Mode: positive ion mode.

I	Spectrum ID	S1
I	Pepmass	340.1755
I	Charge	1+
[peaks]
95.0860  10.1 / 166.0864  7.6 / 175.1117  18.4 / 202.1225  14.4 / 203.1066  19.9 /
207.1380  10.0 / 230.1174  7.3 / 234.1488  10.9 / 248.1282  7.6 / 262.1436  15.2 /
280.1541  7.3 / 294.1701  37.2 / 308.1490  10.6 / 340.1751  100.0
Ion C17H26NO6+, likely [M+H]+ of C17H25NO6; structure open. Class: Carboxylic acids and derivatives. It comes off at 421 s.
Fragment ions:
  95.0860 = C7H11+
  166.0864 = C9H12NO2+
  175.1117 = C12H15O+
  202.1225 = C13H16NO+
  203.1066 = C13H15O2+
  207.1380 = C13H19O2+
  230.1174 = C14H16NO2+
  234.1488 = C14H20NO2+
  248.1282 = C14H18NO3+ (C3H8O3 lost)
  262.1436 = C15H20NO3+ (C2H6O3 lost)
  294.1701 = C16H24NO4+ (CH2O2 lost)
  308.1490 = C16H22NO5+ (CH4O lost)
  340.1751 = precursor

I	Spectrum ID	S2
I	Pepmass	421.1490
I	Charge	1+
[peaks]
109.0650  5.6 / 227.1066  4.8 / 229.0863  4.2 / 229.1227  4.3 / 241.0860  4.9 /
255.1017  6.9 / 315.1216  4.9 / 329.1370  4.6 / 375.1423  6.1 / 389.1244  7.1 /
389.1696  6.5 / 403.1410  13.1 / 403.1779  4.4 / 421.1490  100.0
Composition C21H25O9+; not identified further. It comes off at 428 s.
Fragment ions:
  109.0650 = C7H9O+
  227.1066 = C15H15O2+
  229.0863 = C14H13O3+
  229.1227 = C15H17O2+
  241.0860 = C15H13O3+
  255.1017 = C16H15O3+
  389.1244 = C20H21O8+ (CH4O lost)
  403.1410 = C21H23O8+ (H2O lost)
  421.1490 = precursor

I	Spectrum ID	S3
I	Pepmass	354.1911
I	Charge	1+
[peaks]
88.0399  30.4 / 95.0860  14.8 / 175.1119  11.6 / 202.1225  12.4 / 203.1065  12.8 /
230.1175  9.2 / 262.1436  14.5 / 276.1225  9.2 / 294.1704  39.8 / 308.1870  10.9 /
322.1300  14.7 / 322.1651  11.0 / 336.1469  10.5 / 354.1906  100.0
Ion C18H28NO6+, likely [M+H]+ of C18H27NO6; structure open. It comes off at 430 s.
Ranked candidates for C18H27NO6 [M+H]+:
  COC(=O)CC1C(C(C)=CC=CC(C)C(=O)OC)CNC1C(=O)OC (in silico), p=0.12
  something else, p=0.88
Fragment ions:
  88.0399 = C3H6NO2+
  95.0860 = C7H11+
  175.1119 = C12H15O+
  202.1225 = C13H16NO+
  203.1065 = C13H15O2+
  262.1436 = C15H20NO3+ (C3H8O3 lost)
  294.1704 = C16H24NO4+ (C2H4O2 lost)
  308.1870 = C17H26NO4+ (CH2O2 lost)
  322.1651 = C17H24NO5+ (CH4O lost)
  354.1906 = precursor

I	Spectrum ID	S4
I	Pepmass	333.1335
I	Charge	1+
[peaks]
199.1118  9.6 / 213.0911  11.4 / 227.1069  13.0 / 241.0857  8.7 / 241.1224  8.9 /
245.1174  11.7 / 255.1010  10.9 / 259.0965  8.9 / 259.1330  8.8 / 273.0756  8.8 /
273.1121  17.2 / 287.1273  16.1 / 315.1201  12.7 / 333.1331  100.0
Composition C18H21O6+; not identified further. It comes off at 441 s.
Fragment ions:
  199.1118 = C14H15O+
  213.0911 = C14H13O2+
  227.1069 = C15H15O2+
  241.1224 = C16H17O2+ (C2H4O4 lost)
  245.1174 = C15H17O3+ (C3H4O3 lost)
  259.0965 = C15H15O4+ (C3H6O2 lost)
  259.1330 = C16H19O3+ (C2H2O3 lost)
  273.0756 = C15H13O5+ (C3H8O lost)
  273.1121 = C16H17O4+ (C2H4O2 lost)
  333.1331 = precursor

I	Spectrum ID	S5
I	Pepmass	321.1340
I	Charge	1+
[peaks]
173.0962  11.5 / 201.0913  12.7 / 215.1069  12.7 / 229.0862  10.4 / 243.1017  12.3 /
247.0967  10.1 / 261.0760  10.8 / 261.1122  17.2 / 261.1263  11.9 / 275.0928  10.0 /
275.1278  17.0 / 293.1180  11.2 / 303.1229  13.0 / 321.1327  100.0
Ion C17H21O6+, likely [M+H]+ of C17H20O6; structure open. It comes off at 442 s.
Fragment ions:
  173.0962 = C12H13O+
  201.0913 = C13H13O2+
  215.1069 = C14H15O2+
  229.0862 = C14H13O3+ (C3H8O3 lost)
  243.1017 = C15H15O3+ (C2H6O3 lost)
  247.0967 = C14H15O4+ (C3H6O2 lost)
  261.0760 = C14H13O5+ (C3H8O lost)
  261.1122 = C15H17O4+ (C2H4O2 lost)
  275.0928 = C15H15O5+ (C2H6O lost)
  275.1278 = C16H19O4+ (CH2O2 lost)
  303.1229 = C17H19O5+ (H2O lost)
  321.1327 = precursor

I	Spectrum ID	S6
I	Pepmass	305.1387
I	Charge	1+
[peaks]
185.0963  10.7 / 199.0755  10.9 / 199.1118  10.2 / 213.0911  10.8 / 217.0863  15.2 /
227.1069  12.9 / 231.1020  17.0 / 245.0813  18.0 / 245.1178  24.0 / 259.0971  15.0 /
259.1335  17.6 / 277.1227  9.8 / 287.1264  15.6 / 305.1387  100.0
Composition C17H21O5+; not identified further. It comes off at 445 s.
Fragment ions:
  185.0963 = C13H13O+
  199.0755 = C13H11O2+
  199.1118 = C14H15O+
  213.0911 = C14H13O2+ (C3H8O3 lost)
  217.0863 = C13H13O3+ (C4H8O2 lost)
  227.1069 = C15H15O2+ (C2H6O3 lost)
  231.1020 = C14H15O3+ (C3H6O2 lost)
  245.0813 = C14H13O4+ (C3H8O lost)
  245.1178 = C15H17O3+ (C2H4O2 lost)
  259.0971 = C15H15O4+ (C2H6O lost)
  259.1335 = C16H19O3+ (CH2O2 lost)
  305.1387 = precursor

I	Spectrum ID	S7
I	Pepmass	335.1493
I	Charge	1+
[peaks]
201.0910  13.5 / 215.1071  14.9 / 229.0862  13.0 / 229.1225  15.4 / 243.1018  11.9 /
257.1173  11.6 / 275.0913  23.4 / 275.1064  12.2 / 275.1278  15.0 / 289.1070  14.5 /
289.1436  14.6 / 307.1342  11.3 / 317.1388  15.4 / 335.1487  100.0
Composition C18H23O6+; not identified further. It comes off at 448 s.
Fragment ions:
  201.0910 = C13H13O2+
  215.1071 = C14H15O2+
  229.0862 = C14H13O3+
  229.1225 = C15H17O2+
  243.1018 = C15H15O3+ (C3H8O3 lost)
  257.1173 = C16H17O3+ (C2H6O3 lost)
  275.0913 = C15H15O5+ (C3H8O lost)
  275.1278 = C16H19O4+ (C2H4O2 lost)
  289.1070 = C16H17O5+ (C2H6O lost)
  289.1436 = C17H21O4+ (CH2O2 lost)
  317.1388 = C18H21O5+ (H2O lost)
  335.1487 = precursor

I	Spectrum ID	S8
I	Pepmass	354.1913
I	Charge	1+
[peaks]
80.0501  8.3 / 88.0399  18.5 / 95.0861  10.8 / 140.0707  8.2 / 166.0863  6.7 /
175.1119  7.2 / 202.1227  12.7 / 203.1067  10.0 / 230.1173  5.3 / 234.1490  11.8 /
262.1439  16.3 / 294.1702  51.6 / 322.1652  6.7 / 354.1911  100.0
Ion C18H28NO6+, likely [M+H]+ of C18H27NO6; structure open. It comes off at 452 s.
Ranked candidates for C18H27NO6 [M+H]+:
  COC(=O)CC1C(C(C)=CC=CC(C)C(=O)OC)CNC1C(=O)OC (in silico), p=0.14
  something else, p=0.86
Fragment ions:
  80.0501 = C5H6N+
  88.0399 = C3H6NO2+
  95.0861 = C7H11+
  140.0707 = C7H10NO2+
  166.0863 = C9H12NO2+
  175.1119 = C12H15O+
  202.1227 = C13H16NO+
  203.1067 = C13H15O2+
  234.1490 = C14H20NO2+
  262.1439 = C15H20NO3+ (C3H8O3 lost)
  294.1702 = C16H24NO4+ (C2H4O2 lost)
  322.1652 = C17H24NO5+ (CH4O lost)
  354.1911 = precursor

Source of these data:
Listed for the study as a whole: Synechococcus, environmental samples
MS platform: Orbitrap QExactive HF
Preparation in this study: Solid-phase extracted DOM and algal extracts, reversed-phase LC, Orbitrap Q Exactive HF, positive mode MS2.
Study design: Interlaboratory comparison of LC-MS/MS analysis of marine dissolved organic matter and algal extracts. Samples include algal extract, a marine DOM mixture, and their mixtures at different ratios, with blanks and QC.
Material: marine DOM
Dataset: DOM Interlab-LCMS 2021 - lab15
